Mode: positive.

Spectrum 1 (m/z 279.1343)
87.044:193 C4H7O2+ (loss of C10H12N2O2) | 126.055:503 C6H8NO2+ (loss of C8H11NO2) | 140.071:360 C7H10NO2+ (loss of C7H9NO2) | 145.102:216 C11H13+ (loss of C3H6N2O4) | 147.092:894 C9H11N2+ (loss of C5H8O4) | 149.023:518 C8H5O3+ (loss of C6H14N2O) | 152.070:259 C8H10NO2+ (loss of C6H9NO2) | 162.092:189 C10H12NO+ (loss of C4H7NO3) | 202.108:399 C9H16NO4+ (loss of C5H3N) | 216.103:201 C13H14NO2+ (loss of CH5NO2) | 219.117:223 | 233.129:500 C13H17N2O2+ (loss of CH2O2) | 235.145:276 C13H19N2O2+ (loss of CO2) | 247.109:198 | 261.088:346 | 261.124:1517 C14H17N2O3+ (loss of H2O) | 262.108:311 C14H16NO4+ (loss of NH3) | 279.136:10000 C14H19N2O4+ (precursor)
Assignment: Ion formula probably C14H19N2O4+. Elutes at 1.9 min.

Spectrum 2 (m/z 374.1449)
229.087:1567 C14H13O3+ (loss of C2H11NO6) | 233.081:1484 C13H13O4+ (loss of C3H11NO5) | 247.098:2559 C14H15O4+ (loss of C2H9NO5) | 257.082:2032 C15H13O4+ (loss of CH11NO5) | 275.092:4685 C15H15O5+ (loss of CH9NO4) | 275.128:1627 | 293.067:1743 C14H13O7+ (loss of C2H11NO2) | 293.102:5088 C15H17O6+ (loss of CH7NO3) | 303.087:2292 C16H15O6+ (loss of H9NO3) | 303.123:1517 | 311.076:1909 C14H15O8+ (loss of C2H9NO) | 311.114:2964 C15H19O7+ (loss of CH5NO2) | 321.060:1890 | 321.098:7383 C16H17O7+ (loss of 2 H2O + NH3) | 321.134:2042 | 339.071:3584 | 339.108:10000 C16H19O8+ (loss of H2O + NH3) | 357.119:4827 C16H21O9+ (loss of NH3)
Assignment: Ion C16H24NO9+, likely [M+NH4]+ of C16H20O9; structure open. Elutes at 1.9 min.

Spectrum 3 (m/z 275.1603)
83.050:365 | 95.049:337 | 109.065:399 | 111.044:286 | 112.076:520 C6H10NO+ (loss of C6H13NO4) | 113.060:332 | 139.087:10000 C7H11N2O+ (loss of C5H12O4) | 140.071:596 C7H10NO2+ (loss of C5H13NO3) | 154.086:2705 C8H12NO2+ (loss of C4H11NO3) | 157.098:300 | 163.087:3118 C9H11N2O+ (loss of C3H12O4) | 181.097:4915 C9H13N2O2+ (loss of C3H10O3) | 183.113:855 C9H15N2O2+ (loss of C3H8O3) | 201.124:742 C9H17N2O3+ (loss of C3H6O2) | 215.139:1332 C10H19N2O3+ (loss of C2H4O2) | 233.150:2418 C10H21N2O4+ (loss of C2H2O) | 257.127:526 | 257.152:662
Assignment: Composition C12H23N2O5+; not identified further. Elutes at 1.9 min.

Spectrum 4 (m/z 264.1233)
95.049:174 C6H7O+ (loss of C8H11NO3) | 101.060:194 C5H9O2+ (loss of C9H9NO2) | 111.044:204 C6H7O2+ (loss of C8H11NO2) | 128.071:173 C6H10NO2+ (loss of C8H8O2) | 140.071:280 C7H10NO2+ (loss of C7H8O2) | 160.112:223 C11H14N+ (loss of C3H4O4) | 170.081:172 C8H12NO3+ (loss of C6H6O) | 190.086:174 C11H12NO2+ (loss of C3H6O2) | 200.108:211 C13H14NO+ (loss of CH2O2 + H2O) | 214.107:210 C10H16NO4+ (loss of C4H2) | 218.117:506 C13H16NO2+ (loss of CH2O2) | 220.134:201 C13H18NO2+ (loss of CO2) | 232.118:227 | 236.127:219 | 246.112:1731 C14H16NO3+ (loss of H2O) | 246.153:215 | 247.109:183 | 264.124:10000 C14H18NO4+ (precursor)
Assignment: Composition C14H18NO4+; not identified further. Elutes at 2.0 min.

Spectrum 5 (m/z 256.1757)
87.044:207 | 89.060:10000 C4H9O2+ (*CCOCCO) | 98.060:250 | 110.060:360 | 133.086:6646 C6H13O3+ (*CCOCCOCCO) | 151.097:651 C6H15O4+ (*OCCOCCOCCO) | 177.112:922 C8H17O4+ (*CCOCCOCCOCCO) | 195.123:443 C8H19O5+ (*OCCOCCOCCOCCO) | 238.106:225 | 239.149:7422 C10H23O6+ (loss of NH3)
Assignment: Best structure, with high confidence: pentaethylene glycol, OCCOCCOCCOCCOCCO (C10H22O6, [M+NH4]+). Elutes at 2.0 min.
Possible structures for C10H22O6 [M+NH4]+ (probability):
  pentaethylene glycol, OCCOCCOCCOCCOCCO, p=91%
  other, p=9%

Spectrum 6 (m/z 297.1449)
89.060:634 C4H9O2+ | 100.076:386 C5H10NO+ (loss of C9H11NO4) | 124.076:613 C7H10NO+ (loss of C7H11NO4) | 151.097:701 C6H15O4+ (loss of C8H6N2O) | 233.132:428 | 234.112:403 C13H16NO3+ (loss of CH5NO2) | 235.109:439 C12H15N2O3+ (loss of C2H6O2) | 235.144:372 C13H19N2O2+ (loss of CH2O3) | 237.125:387 | 251.106:642 | 251.141:388 | 261.123:1168 C14H17N2O3+ (loss of 2 H2O) | 262.108:410 C14H16NO4+ (loss of H2O + NH3) | 279.098:1537 | 279.134:2737 C14H19N2O4+ (loss of H2O) | 280.083:385 | 280.120:1035 | 297.146:10000 C14H21N2O5+ (precursor)
Assignment: Composition C14H21N2O5+; not identified further. Elutes at 2.0 min.

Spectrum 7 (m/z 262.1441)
97.065:295 C6H9O+ (loss of C9H11NO2) | 98.060:345 C5H8NO+ (loss of C10H12O2) | 125.060:317 C7H9O2+ (loss of C8H11NO) | 126.055:2659 C6H8NO2+ (loss of C9H12O) | 126.091:278 C7H12NO+ (loss of C8H8O2) | 142.050:431 C6H8NO3+ (loss of C9H12) | 150.055:304 C8H8NO2+ (loss of C7H12O) | 152.071:759 C8H10NO2+ (loss of C7H10O) | 153.055:451 C8H9O3+ (loss of C7H11N) | 157.087:283 C8H13O3+ (loss of C7H7N) | 167.070:346 C9H11O3+ (loss of C6H9N) | 168.066:1456 C8H10NO3+ (loss of C7H10) | 170.081:431 C8H12NO3+ (loss of C7H8) | 202.108:306 | 220.118:1276 | 227.092:417 | 244.138:306 | 262.144:10000 C15H20NO3+ (precursor)
Assignment: Composition C15H20NO3+; not identified further. Elutes at 2.1 min.

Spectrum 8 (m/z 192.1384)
91.054:175 | 100.076:403 C5H10NO+ (loss of C7H8) | 109.065:188 | 119.049:6567 C8H7O+ (loss of C4H11N) | 174.091:223 | 174.128:147 | 192.138:10000 C12H18NO+ (precursor)
Assignment: Composition C12H18NO+; not identified further. Elutes at 2.1 min.

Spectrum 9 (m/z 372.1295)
85.029:3804 C4H5O2+ | 87.044:3652 C4H7O2+ | 101.060:3159 C5H9O2+ | 111.044:3379 C6H7O2+ | 245.081:3264 C14H13O4+ (loss of C2H9NO5) | 273.113:4092 | 291.087:5371 C15H15O6+ (loss of CH7NO3) | 291.124:3230 | 301.108:3350 | 309.099:4976 | 319.082:4478 C16H15O7+ (loss of 2 H2O + NH3) | 319.119:5303 | 336.109:5229 C16H18NO7+ (loss of 2 H2O) | 337.093:10000 C16H17O8+ (loss of H2O + NH3) | 337.130:8267 | 354.117:7168 | 355.106:8804 | 355.143:3740
Assignment: Composition C16H22NO9+; not identified further. Elutes at 2.1 min.

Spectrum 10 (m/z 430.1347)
275.092:2167 C15H15O5+ (loss of C3H9NO6) | 285.113:2067 C17H17O4+ (loss of CH7NO7) | 303.087:2671 C16H15O6+ (loss of C2H9NO5) | 303.124:2173 C17H19O5+ (loss of CH5NO6) | 313.108:2500 | 321.097:2185 C16H17O7+ (loss of C2H7NO4) | 331.081:3730 C17H15O7+ (loss of CH9NO4) | 331.118:4285 | 349.092:5293 C17H17O8+ (loss of CH7NO3) | 349.130:3420 | 359.075:2255 | 359.114:3171 | 367.102:4399 C17H19O9+ (loss of CH5NO2) | 377.087:5635 C18H17O9+ (loss of 2 H2O + NH3) | 377.125:6416 | 395.098:10000 C18H19O10+ (loss of H2O + NH3) | 395.137:4312 | 413.101:3845
Assignment: Ion C18H24NO11+, likely [M+NH4]+ of C18H20O11; structure open. Elutes at 2.2 min.

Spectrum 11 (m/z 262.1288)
97.065:939 C6H9O+ (loss of C5H11NO5) | 102.055:1058 C4H8NO2+ (loss of C7H12O4) | 125.060:924 C7H9O2+ (loss of C4H11NO4) | 126.055:10000 C6H8NO2+ (loss of C5H12O4) | 126.092:1508 C7H12NO+ (loss of C4H8O5) | 142.050:1579 C6H8NO3+ (loss of C5H12O3) | 150.055:1254 C8H8NO2+ (loss of C3H12O4) | 152.071:1900 C8H10NO2+ (loss of C3H10O4) | 153.055:1277 C8H9O3+ (loss of C3H11NO3) | 157.087:1016 C8H13O3+ (loss of C3H7NO3) | 168.066:5579 C8H10NO3+ (loss of C3H10O3) | 170.082:1222 C8H12NO3+ (loss of C3H8O3) | 172.097:993 C8H14NO3+ (loss of C3H6O3) | 184.097:1054 C9H14NO3+ (loss of C2H6O3) | 186.076:1234 C8H12NO4+ (loss of C3H8O2) | 220.118:3732 C9H18NO5+ (loss of C2H2O) | 227.092:1185 C11H15O5+ (loss of H2O + NH3) | 244.138:932
Assignment: Composition C11H20NO6+; not identified further. Elutes at 2.2 min.

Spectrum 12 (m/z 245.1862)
83.086:391 C6H11+ (loss of C6H14N2O3) | 100.112:8652 C6H14N+ (loss of C6H11NO3) | 111.044:178 | 114.091:249 | 117.139:715 C6H17N2+ (loss of C6H8O3) | 209.165:2015 C12H21N2O+ (loss of 2 H2O) | 210.149:375 C12H20NO2+ (loss of H2O + NH3) | 227.176:1000 C12H23N2O2+ (loss of H2O) | 228.160:289 | 245.186:10000 C12H25N2O3+ (precursor)
Assignment: Ion C12H25N2O3+, likely [M+H]+ of C12H24N2O3; structure open. Elutes at 2.2 min.
Possible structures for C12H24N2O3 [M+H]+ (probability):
  6-(6-aminohexylamino)-6-oxohexanoic acid, NCCCCCCNC(=O)CCCCC(=O)O (in silico), p=22%
  other, p=78%

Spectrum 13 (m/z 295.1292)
110.060:341 C6H8NO+ (loss of C8H11NO4) | 140.071:467 C7H10NO2+ (loss of C7H9NO3) | 189.089:369 | 204.102:346 C12H14NO2+ (loss of C2H5NO3) | 206.118:347 C12H16NO2+ (loss of C2H3NO3) | 231.113:564 C13H15N2O2+ (loss of CH2O2 + H2O) | 232.097:684 C13H14NO3+ (loss of CH5NO2) | 233.129:785 C13H17N2O2+ (loss of CH2O3) | 234.113:454 C13H16NO3+ (loss of CH3NO2) | 249.124:1039 C13H17N2O3+ (loss of CH2O2) | 250.107:548 | 259.108:596 C14H15N2O3+ (loss of 2 H2O) | 260.091:357 C14H14NO4+ (loss of H2O + NH3) | 263.103:552 C13H15N2O4+ (loss of CH4O) | 277.119:3827 C14H17N2O4+ (loss of H2O) | 277.155:825 | 278.104:1036 | 295.130:10000 C14H19N2O5+ (precursor)
Assignment: Composition C14H19N2O5+; not identified further. Elutes at 2.2 min.

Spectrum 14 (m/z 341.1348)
111.044:1066 C6H7O2+ | 124.076:1544 C7H10NO+ | 189.091:1085 C12H13O2+ (loss of C3H8N2O5) | 259.100:1248 | 260.093:1183 C14H14NO4+ (loss of CH7NO3) | 277.117:2171 | 278.102:2508 C14H16NO5+ (loss of CH5NO2) | 281.114:1461 C13H17N2O5+ (loss of C2H4O2) | 295.130:2542 C14H19N2O5+ (loss of CH2O2) | 296.115:1298 | 305.112:2670 | 306.100:2613 | 306.139:1049 | 323.125:8131 C15H19N2O6+ (loss of H2O) | 323.163:2035 | 324.111:6152 | 324.150:1668 | 341.136:10000 C15H21N2O7+ (precursor)
Assignment: Composition C15H21N2O7+; not identified further. Elutes at 2.2 min.

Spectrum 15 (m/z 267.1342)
103.039:280 C4H7O3+ (loss of C9H12N2O) | 105.070:254 C8H9+ (loss of C5H10N2O4) | 138.092:834 C8H12NO+ (loss of C5H7NO3) | 161.096:271 C11H13O+ (loss of C2H6N2O3) | 178.087:281 C10H12NO2+ (loss of C3H7NO2) | 189.105:263 | 203.118:372 C12H15N2O+ (loss of CH2O2 + H2O) | 204.102:326 C12H14NO2+ (loss of CH5NO2) | 207.117:258 | 208.097:521 C11H14NO3+ (loss of C2H5NO) | 221.130:592 | 222.112:423 | 231.116:591 | 235.109:361 | 249.088:839 | 249.124:3740 C13H17N2O3+ (loss of H2O) | 250.107:789 C13H16NO4+ (loss of NH3) | 267.135:10000 C13H19N2O4+ (precursor)
Assignment: Composition C13H19N2O4+; not identified further. Elutes at 2.3 min.

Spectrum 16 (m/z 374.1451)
205.086:1664 C12H13O3+ (loss of C4H11NO6) | 229.086:1730 C14H13O3+ (loss of C2H11NO6) | 231.101:2073 C14H15O3+ (loss of C2H9NO6) | 233.081:1693 C13H13O4+ (loss of C3H11NO5) | 247.097:2710 C14H15O4+ (loss of C2H9NO5) | 257.081:1779 C15H13O4+ (loss of CH11NO5) | 275.092:4185 C15H15O5+ (loss of CH9NO4) | 293.066:1827 C14H13O7+ (loss of C2H11NO2) | 293.103:5127 C15H17O6+ (loss of CH7NO3) | 303.087:2539 C16H15O6+ (loss of H9NO3) | 303.123:2042 | 311.114:3240 C15H19O7+ (loss of CH5NO2) | 321.098:7002 C16H17O7+ (loss of 2 H2O + NH3) | 321.134:2998 | 339.071:2308 | 339.108:10000 C16H19O8+ (loss of H2O + NH3) | 339.144:1841 | 357.120:4944 C16H21O9+ (loss of NH3)
Assignment: Ion C16H24NO9+, likely [M+NH4]+ of C16H20O9; structure open. Elutes at 2.4 min.

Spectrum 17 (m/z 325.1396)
124.076:806 C7H10NO+ | 140.071:880 C7H10NO2+ (loss of C8H11NO4) | 173.097:521 C12H13O+ (loss of C3H8N2O5) | 218.118:616 C13H16NO2+ (loss of C2H5NO4) | 261.123:1147 | 262.107:1183 C14H16NO4+ (loss of CH5NO2) | 263.140:549 C14H19N2O3+ (loss of CH2O3) | 265.118:604 | 279.134:1245 C14H19N2O4+ (loss of CH2O2) | 280.119:690 C14H18NO5+ (loss of CH3NO) | 289.117:1307 | 290.103:1175 C15H16NO5+ (loss of H2O + NH3) | 293.113:770 C14H17N2O5+ (loss of CH4O) | 307.093:858 | 307.129:5405 C15H19N2O5+ (loss of H2O) | 307.166:690 | 308.115:2206 | 325.141:10000 C15H21N2O6+ (precursor)
Assignment: Composition C15H21N2O6+; not identified further. Elutes at 2.4 min.

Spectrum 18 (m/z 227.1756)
79.054:191 C6H7+ (loss of C6H16N2O2) | 96.081:1948 C6H10N+ (loss of C6H13NO2) | 97.065:76 | 100.112:109 C6H14N+ (loss of C6H9NO2) | 113.107:370 C6H13N2+ (loss of C6H10O2) | 114.091:1364 C6H12NO+ (loss of C6H11NO) | 115.075:107 C6H11O2+ (loss of C6H12N2) | 209.165:2327 C12H21N2O+ (loss of H2O) | 227.176:10000 C12H23N2O2+ (precursor)
Assignment: Composition C12H23N2O2+; not identified further. Elutes at 2.4 min.

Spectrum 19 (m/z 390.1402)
217.086:2397 C13H13O3+ (loss of C3H11NO7) | 245.081:2507 C14H13O4+ (loss of C2H11NO6) | 249.076:2239 C13H13O5+ (loss of C3H11NO5) | 263.092:3044 C14H15O5+ (loss of C2H9NO5) | 273.112:2220 | 281.103:2342 C14H17O6+ (loss of C2H7NO4) | 291.087:5104 C15H15O6+ (loss of CH9NO4) | 291.123:2754 | 309.098:7816 C15H17O7+ (loss of CH7NO3) | 319.082:2964 C16H15O7+ (loss of H9NO3) | 319.118:3595 | 327.107:4221 C15H19O8+ (loss of CH5NO2) | 337.092:7282 C16H17O8+ (loss of 2 H2O + NH3) | 337.129:5104 | 355.103:10000 C16H19O9+ (loss of H2O + NH3) | 355.140:3520 | 373.108:2508 | 390.145:3986
Assignment: Ion C16H24NO10+, likely [M+NH4]+ of C16H20O10; structure open. Elutes at 2.5 min.

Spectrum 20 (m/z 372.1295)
172.097:2285 C8H14NO3+ | 231.102:2292 C14H15O3+ (loss of C2H7NO6) | 245.081:2983 C14H13O4+ (loss of C2H9NO5) | 255.102:2374 | 273.077:2883 C15H13O5+ (loss of CH9NO4) | 273.113:4749 | 291.087:5200 C15H15O6+ (loss of CH7NO3) | 291.123:4104 | 301.108:3232 | 309.098:5171 C15H17O7+ (loss of CH5NO2) | 319.082:4602 C16H15O7+ (loss of 2 H2O + NH3) | 319.118:7251 | 336.109:2407 C16H18NO7+ (loss of 2 H2O) | 337.093:10000 C16H17O8+ (loss of H2O + NH3) | 337.130:8179 | 354.116:3208 | 355.105:6133 | 355.141:3977
Assignment: Composition C16H22NO9+; not identified further. Elutes at 2.5 min.

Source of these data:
Source given for the study: environmental samples
Instrument: Q Exactive
Study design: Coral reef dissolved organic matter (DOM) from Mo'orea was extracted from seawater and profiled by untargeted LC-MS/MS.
Setting: coral reef, Mo'orea
Method: Q Exactive LC-MS/MS, PPL extract
Material: seawater DOM (PPL extract)
Dataset: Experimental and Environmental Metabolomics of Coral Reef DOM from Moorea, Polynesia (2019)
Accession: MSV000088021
